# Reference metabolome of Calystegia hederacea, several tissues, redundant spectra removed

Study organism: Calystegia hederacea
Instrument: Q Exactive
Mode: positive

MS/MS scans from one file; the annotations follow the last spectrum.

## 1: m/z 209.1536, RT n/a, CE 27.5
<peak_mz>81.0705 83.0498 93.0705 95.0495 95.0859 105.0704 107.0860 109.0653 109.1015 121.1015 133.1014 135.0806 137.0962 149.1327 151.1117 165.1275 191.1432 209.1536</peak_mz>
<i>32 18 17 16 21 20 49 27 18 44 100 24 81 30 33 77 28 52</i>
<ion>"C6H9+ (loss of C7H12O2)" "C5H7O+ (loss of C8H14O)" "C7H9+ (loss of C6H12O2)" "C6H7O+ (loss of C7H14O)" "C7H11+ (loss of C6H10O2)" "C8H9+ (loss of C5H12O2)" "C8H11+ (loss of C5H10O2)" "C7H9O+ (loss of C6H12O)" "C8H13+ (loss of C5H8O2)" "C9H13+ (loss of C4H8O2)" "C10H13+ (loss of C3H8O2)" "C9H11O+ (loss of C4H10O)" "C9H13O+ (loss of C4H8O)" "C11H17+ (loss of C2H4O2)" "C10H15O+ (loss of C3H6O)" "C11H17O+ (loss of C2H4O)" "C13H19O+ (loss of H2O)" "C13H21O2+ precursor"</ion>
## 2: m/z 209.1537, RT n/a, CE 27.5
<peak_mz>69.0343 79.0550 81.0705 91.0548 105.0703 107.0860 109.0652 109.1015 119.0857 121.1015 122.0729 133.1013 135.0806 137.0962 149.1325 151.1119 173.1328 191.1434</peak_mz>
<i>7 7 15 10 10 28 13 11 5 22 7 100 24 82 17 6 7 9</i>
<ion>"C4H5O+ (loss of C9H16O)" "C6H7+ (loss of C7H14O2)" "C6H9+ (loss of C7H12O2)" "C7H7+ (loss of C6H14O2)" "C8H9+ (loss of C5H12O2)" "C8H11+ (loss of C5H10O2)" "C7H9O+ (loss of C6H12O)" "C8H13+ (loss of C5H8O2)" "C9H11+ (loss of C4H10O2)" "C9H13+ (loss of C4H8O2)" "" "C10H13+ (loss of C3H8O2)" "C9H11O+ (loss of C4H10O)" "C9H13O+ (loss of C4H8O)" "C11H17+ (loss of C2H4O2)" "C10H15O+ (loss of C3H6O)" "C13H17+ (loss of 2 H2O)" "C13H19O+ (loss of H2O)"</ion>
## 3: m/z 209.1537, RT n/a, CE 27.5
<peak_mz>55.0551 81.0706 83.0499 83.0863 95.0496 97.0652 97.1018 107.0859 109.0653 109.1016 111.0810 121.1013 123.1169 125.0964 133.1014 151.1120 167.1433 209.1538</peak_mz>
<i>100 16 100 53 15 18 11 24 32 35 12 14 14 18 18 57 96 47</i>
<ion>"C4H7+ (loss of C9H14O2)" "C6H9+ (loss of C7H12O2)" "C5H7O+ (loss of C8H14O)" "C6H11+ (loss of C7H10O2)" "C6H7O+ (loss of C7H14O)" "C6H9O+ (loss of C7H12O)" "C7H13+ (loss of C6H8O2)" "C8H11+ (loss of C5H10O2)" "C7H9O+ (loss of C6H12O)" "C8H13+ (loss of C5H8O2)" "C7H11O+ (loss of C6H10O)" "C9H13+ (loss of C4H8O2)" "C9H15+ (loss of C4H6O2)" "C8H13O+ (loss of C5H8O)" "C10H13+ (loss of C3H8O2)" "C10H15O+ (loss of C3H6O)" "C11H19O+ (loss of C2H2O)" "C13H21O2+ precursor"</ion>
## 4: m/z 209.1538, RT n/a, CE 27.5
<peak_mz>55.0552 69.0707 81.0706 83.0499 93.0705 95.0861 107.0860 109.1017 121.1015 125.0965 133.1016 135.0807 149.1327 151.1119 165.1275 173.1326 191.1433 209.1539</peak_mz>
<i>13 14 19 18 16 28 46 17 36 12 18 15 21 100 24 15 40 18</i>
<ion>"C4H7+ (loss of C9H14O2)" "C5H9+ (loss of C8H12O2)" "C6H9+ (loss of C7H12O2)" "C5H7O+ (loss of C8H14O)" "C7H9+ (loss of C6H12O2)" "C7H11+ (loss of C6H10O2)" "C8H11+ (loss of C5H10O2)" "C8H13+ (loss of C5H8O2)" "C9H13+ (loss of C4H8O2)" "C8H13O+ (loss of C5H8O)" "C10H13+ (loss of C3H8O2)" "C9H11O+ (loss of C4H10O)" "C11H17+ (loss of C2H4O2)" "C10H15O+ (loss of C3H6O)" "C11H17O+ (loss of C2H4O)" "C13H17+ (loss of 2 H2O)" "C13H19O+ (loss of H2O)" "C13H21O2+ precursor"</ion>
## 5: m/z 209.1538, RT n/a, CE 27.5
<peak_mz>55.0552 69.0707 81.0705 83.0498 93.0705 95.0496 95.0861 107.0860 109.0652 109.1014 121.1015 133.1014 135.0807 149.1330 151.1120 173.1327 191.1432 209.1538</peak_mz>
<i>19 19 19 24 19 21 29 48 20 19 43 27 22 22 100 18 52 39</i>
<ion>"C4H7+ (loss of C9H14O2)" "C5H9+ (loss of C8H12O2)" "C6H9+ (loss of C7H12O2)" "C5H7O+ (loss of C8H14O)" "C7H9+ (loss of C6H12O2)" "C6H7O+ (loss of C7H14O)" "C7H11+ (loss of C6H10O2)" "C8H11+ (loss of C5H10O2)" "C7H9O+ (loss of C6H12O)" "C8H13+ (loss of C5H8O2)" "C9H13+ (loss of C4H8O2)" "C10H13+ (loss of C3H8O2)" "C9H11O+ (loss of C4H10O)" "C11H17+ (loss of C2H4O2)" "C10H15O+ (loss of C3H6O)" "C13H17+ (loss of 2 H2O)" "C13H19O+ (loss of H2O)" "C13H21O2+ precursor"</ion>
## 6: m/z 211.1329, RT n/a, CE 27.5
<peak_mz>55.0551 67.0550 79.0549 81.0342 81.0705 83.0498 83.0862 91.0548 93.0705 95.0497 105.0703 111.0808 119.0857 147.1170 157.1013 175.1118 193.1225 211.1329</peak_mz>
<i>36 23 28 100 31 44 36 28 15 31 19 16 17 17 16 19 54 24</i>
<ion>"C4H7+ (loss of C8H12O3)" "C5H7+ (loss of C7H12O3)" "C6H7+ (loss of C6H12O3)" "C5H5O+ (loss of C7H14O2)" "C6H9+ (loss of C6H10O3)" "C5H7O+ (loss of C7H12O2)" "C6H11+ (loss of C6H8O3)" "C7H7+ (loss of C5H12O3)" "C7H9+ (loss of C5H10O3)" "C6H7O+ (loss of C6H12O2)" "C8H9+ (loss of C4H10O3)" "C7H11O+ (loss of C5H8O2)" "C9H11+ (loss of C3H8O3)" "C11H15+ (loss of CH2O2 + H2O)" "C12H13+ (loss of 3 H2O)" "C12H15O+ (loss of 2 H2O)" "C12H17O2+ (loss of H2O)" "C12H19O3+ precursor"</ion>
## 7: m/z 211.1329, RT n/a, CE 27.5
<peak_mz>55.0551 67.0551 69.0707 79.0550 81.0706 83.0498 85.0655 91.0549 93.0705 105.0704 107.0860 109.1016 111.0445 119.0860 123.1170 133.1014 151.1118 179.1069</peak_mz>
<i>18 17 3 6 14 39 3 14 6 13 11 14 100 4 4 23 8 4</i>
<ion>"C4H7+ (loss of C8H12O3)" "C5H7+ (loss of C7H12O3)" "" "C6H7+ (loss of C6H12O3)" "C6H9+ (loss of C6H10O3)" "C5H7O+ (loss of C7H12O2)" "" "C7H7+ (loss of C5H12O3)" "C7H9+ (loss of C5H10O3)" "C8H9+ (loss of C4H10O3)" "C8H11+ (loss of C4H8O3)" "C8H13+ (loss of C4H6O3)" "C6H7O2+ (loss of C6H12O)" "C9H11+ (loss of C3H8O3)" "" "C10H13+ (loss of C2H6O3)" "C10H15O+ (loss of C2H4O2)" "C11H15O2+ (loss of CH4O)"</ion>
## 8: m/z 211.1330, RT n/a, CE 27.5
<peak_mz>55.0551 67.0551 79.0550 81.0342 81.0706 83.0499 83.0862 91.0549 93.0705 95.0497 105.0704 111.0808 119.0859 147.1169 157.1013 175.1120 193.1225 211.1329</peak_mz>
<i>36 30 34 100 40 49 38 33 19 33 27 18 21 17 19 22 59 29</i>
<ion>"C4H7+ (loss of C8H12O3)" "C5H7+ (loss of C7H12O3)" "C6H7+ (loss of C6H12O3)" "C5H5O+ (loss of C7H14O2)" "C6H9+ (loss of C6H10O3)" "C5H7O+ (loss of C7H12O2)" "C6H11+ (loss of C6H8O3)" "C7H7+ (loss of C5H12O3)" "C7H9+ (loss of C5H10O3)" "C6H7O+ (loss of C6H12O2)" "C8H9+ (loss of C4H10O3)" "C7H11O+ (loss of C5H8O2)" "C9H11+ (loss of C3H8O3)" "C11H15+ (loss of CH2O2 + H2O)" "C12H13+ (loss of 3 H2O)" "C12H15O+ (loss of 2 H2O)" "C12H17O2+ (loss of H2O)" "C12H19O3+ precursor"</ion>

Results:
1 (209.1536): The ion is C13H21O2+.
Ranked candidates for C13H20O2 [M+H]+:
CC1=CC(=O)CC(C)(C)C1C=CC(C)O, p=0.35
not listed, p=0.65
2 (209.1537): The ion is C13H21O2+.
Ranked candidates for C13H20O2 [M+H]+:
CC1=CC(=O)CC(C)(C)C1C=CC(C)O, p=0.35
not listed, p=0.65
3 (209.1537): The ion is C13H21O2+.
4 (209.1538): The ion is C13H21O2+.
5 (209.1538): The ion is C13H21O2+.
6 (211.1329): The ion is C12H19O3+.
7 (211.1329): The ion is C12H19O3+.
8 (211.1330): The ion is C12H19O3+.
Ranked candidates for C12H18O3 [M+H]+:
2-furan-octanoic acid, O=C(O)CCCCCCCc1ccco1, p=0.47
not listed, p=0.53
